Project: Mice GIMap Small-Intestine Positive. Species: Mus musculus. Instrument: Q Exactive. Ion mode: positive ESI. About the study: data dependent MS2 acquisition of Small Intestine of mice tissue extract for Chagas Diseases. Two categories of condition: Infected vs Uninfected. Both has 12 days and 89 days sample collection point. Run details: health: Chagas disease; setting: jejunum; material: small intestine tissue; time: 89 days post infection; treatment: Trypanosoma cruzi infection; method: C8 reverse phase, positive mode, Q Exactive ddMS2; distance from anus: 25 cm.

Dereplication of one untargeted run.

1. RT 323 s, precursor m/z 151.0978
56.0498: 5 <C3H6N+ (C4H5N3 lost)>, 58.0654: 5 <C3H8N+ (C4H3N3 lost)>, 68.0496: 19 <C4H6N+ (C3H5N3 lost)>, 69.0449: 15 <C3H5N2+ (C4H6N2 lost)>, 82.0652: 7 <C5H8N+ (C2H3N3 lost)>, 83.0604: 14 <C4H7N2+ (C3H4N2 lost)>, 84.0556: 7 <C3H6N3+ (C4H5N lost)>, 93.0448: 6 <C5H5N2+ (C2H6N2 lost)>, 109.0761: 14 <C6H9N2+ (CH2N2 lost)>, 110.0713: 63 <C5H8N3+ (C2H3N lost)>, 111.0791: 100, 124.0870: 20 <C6H10N3+ (HCN lost)>, 134.0713: 15 <C7H8N3+ (NH3 lost)>, 151.0977: 92 <precursor>
Which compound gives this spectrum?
Composition C7H11N4+; not identified further.

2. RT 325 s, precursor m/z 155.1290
55.0546: 11 <C4H7+>, 70.0652: 36 <C4H8N+ (C3H7N3 lost)>, 72.0809: 44 <C4H10N+ (C3H5N3 lost)>, 73.0761: 13 <C3H9N2+ (C4H6N2 lost)>, 85.0760: 12 <C4H9N2+ (C3H6N2 lost)>, 86.0964: 12 <C5H12N+ (C2H3N3 lost)>, 97.0761: 27 <C5H9N2+ (C2H6N2 lost)>, 98.0713: 19 <C4H8N3+ (C3H7N lost)>, 109.0761: 16 <C6H9N2+ (CH6N2 lost)>, 111.0917: 12 <C6H11N2+ (CH4N2 lost)>, 112.0871: 28 <C5H10N3+ (C2H5N lost)>, 114.1026: 79 <C5H12N3+ (C2H3N lost)>, 138.1025: 26 <C7H12N3+ (NH3 lost)>, 155.1290: 100 <precursor>
What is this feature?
Composition C7H15N4+; not identified further.

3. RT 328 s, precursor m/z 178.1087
68.0496: 19 <C4H6N+>, 88.0215: 14, 91.0543: 18, 95.0604: 39 <C5H7N2+ (C3H5N3 lost)>, 96.0556: 24 <C4H6N3+ (C4H6N2 lost)>, 109.0761: 17 <C6H9N2+ (C2H3N3 lost)>, 110.0713: 63 <C5H8N3+ (C3H4N2 lost)>, 119.0492: 17, 132.0808: 57, 135.0664: 14 <C6H7N4+ (C2H5N lost)>, 136.0869: 100 <C7H10N3+ (CH2N2 lost)>, 137.0822: 76 <C6H9N4+ (C2H3N lost)>, 161.0818: 27 <C8H9N4+ (NH3 lost)>, 178.1089: 97 <precursor>
Which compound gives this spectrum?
Composition C8H12N5+; not identified further.

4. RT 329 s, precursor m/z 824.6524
60.0810: 5 <C3H10N+>, 71.0730: 4, 86.0964: 31 <C5H12N+>, 98.9842: 4 <H4O4P+>, 104.1070: 2, 124.9999: 19 <C2H6O4P+>, 184.0734: 100 <C5H15NO4P+>
Best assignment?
Lipid: PC O-40:4 (C48H90NO7P, [M+H]+).

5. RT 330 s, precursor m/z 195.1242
56.0499: 36 <C3H6N+>, 59.0606: 36 <C2H7N2+>, 70.0652: 100 <C4H8N+>, 83.0602: 35 <C4H7N2+>, 98.0601: 40 <C5H8NO+ (C4H7N3 lost)>, 111.0919: 56 <C6H11N2+ (C3H4N2O lost)>, 123.0668: 35 <C5H7N4+ (C4H8O lost)>, 124.0869: 36 <C6H10N3+ (C3H5NO lost)>, 125.0711: 46 <C6H9N2O+ (C3H6N2 lost)>, 136.0475: 58, 136.0872: 54 <C7H10N3+ (C2H5NO lost)>, 137.1074: 39 <C8H13N2+ (CH2N2O lost)>, 149.0828: 36 <C7H9N4+ (C2H6O lost)>, 195.1233: 84 <precursor>
Best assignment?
Composition C9H15N4O+; not identified further. This ion alone may not settle the call.
